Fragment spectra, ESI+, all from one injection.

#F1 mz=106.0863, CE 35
strong (>30%): 70.066 [C4H8N+ (loss of 2 H2O)] 88.076 [C4H10NO+ (loss of H2O)] 106.086 [C4H12NO2+ (precursor)]
ID: [M+H]+ of C4H11NO2: Diethanolamine, OCCNCCO. Likely class: Organonitrogen compounds. Confidence 0.92. RT 7.2 min.
Candidates for C4H11NO2 [M+H]+, with the chance of each: Diethanolamine, OCCNCCO: 0.92 | not listed: 0.08

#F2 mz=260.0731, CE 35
strong (>30%): 260.074 [C8H15NNaO7+ (precursor)]
medium (5-30%): 84.081 [C5H10N+] 140.032 [C4H7NNaO3+] 242.063 [C8H13NNaO6+ (loss of H2O)]
weak (<5%): 126.077 129.102 143.031 [C4H8NaO4+] 144.102 161.128
ID: Ion C8H15NNaO7+, likely [M+Na]+ of C8H15NO7; structure open. Confidence 0.98. RT 6.4 min.
Candidates for C8H15NO7 [M+Na]+, with the chance of each: N-glycolyl-mannosamine, O=CC(NC(=O)CO)C(O)C(O)C(O)CO: 0.06 | O=C(CO)NC1C(O)OC(CO)C(O)C1O: 0.05 | O=CC(NCC(=O)O)C(O)C(O)C(O)CO: 0.05 | N-acetyl-glucosaminic acid, CC(=O)NC(C(=O)O)C(O)C(O)C(O)CO: 0.04 | not listed: 0.80

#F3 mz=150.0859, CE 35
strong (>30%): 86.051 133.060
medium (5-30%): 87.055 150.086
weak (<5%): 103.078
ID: No confident match or formula. RT 7.5 min.

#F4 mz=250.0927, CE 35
strong (>30%): 136.062 [C5H6N5+] 173.081 217.107
medium (5-30%): 85.065 [C5H9O+] 101.060 [C5H9O2+] 102.092 111.044 [C6H7O2+] 129.055 [C6H9O3+] 148.075 155.070 199.097 206.082
weak (<5%): 67.055 [C5H7+] 94.079 137.068 143.070 149.164 203.993
ID: The ion is C10H12N5O3+. This ion alone may not settle the call. Confidence 0.91. RT 2.6 min.

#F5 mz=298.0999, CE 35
strong (>30%): 123.053 [C4H8N2NaO+] 136.062 151.048 [C5H8N2NaO2+] 152.032 [C5H7NNaO3+] 169.058 [C5H10N2NaO3+] 253.079 [C9H14N2NaO5+ (loss of CH3NO)] 263.064 281.073 [C10H14N2NaO6+ (loss of NH3)]
medium (5-30%): 110.043 280.090 [C10H15N3NaO5+ (loss of H2O)]
ID: [M+Na]+ of C10H17N3O6: gamma-Glutamylglutamine, NC(=O)CCC(NC(=O)CCC(N)C(=O)O)C(=O)O, or an isomer much like it. Likely class: Carboxylic acids and derivatives. Confidence 0.90. RT 8.4 min.
Candidates for C10H17N3O6 [M+Na]+, with the chance of each: gamma-Glutamylglutamine, NC(=O)CCC(NC(=O)CCC(N)C(=O)O)C(=O)O: 0.47 | GEQ dipeptide, NC(CCC(=O)NC(=O)CCC(N)C(=O)O)C(=O)O: 0.08 | not listed: 0.45

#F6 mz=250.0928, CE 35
strong (>30%): 136.062 [C5H6N5+]
medium (5-30%): 80.066 101.060 [C5H9O2+] 111.045 [C6H7O2+] 129.055 [C6H9O3+] 148.076 155.071 173.081 217.108
weak (<5%): 89.060 [C4H9O2+]
ID: The ion is C10H12N5O3+. This ion alone may not settle the call. Confidence 0.98. RT 3.0 min.

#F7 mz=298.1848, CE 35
strong (>30%): 86.097 132.102
medium (5-30%): 71.050 [C4H7O+] 83.050 [C5H7O+] 101.060 [C5H9O2+] 119.070 [C5H11O3+] 166.072 [C5H12NO5+] 245.118 263.129
weak (<5%): 215.108
ID: Level 4: C12H28NO7+. RT 4.3 min.

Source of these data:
Source: Mus musculus
Acquired on: Thermo Q Exactive Orbitrap
Preparation in this study: Tissue homogenized in 80% methanol by bead mill, serum extracted with methanol, dried and reconstituted in 50% acetonitrile; ZIC-pHILIC UHPLC on Q Exactive Orbitrap, polarity switching.
This injection: time: embryonic day 10; health: diabetic pregnancy (hyperglycemic); genotype: Akita diabetic dam; material: fetal heart; treatment: 13C-glucose infusion of dam for 3 hours
Dataset: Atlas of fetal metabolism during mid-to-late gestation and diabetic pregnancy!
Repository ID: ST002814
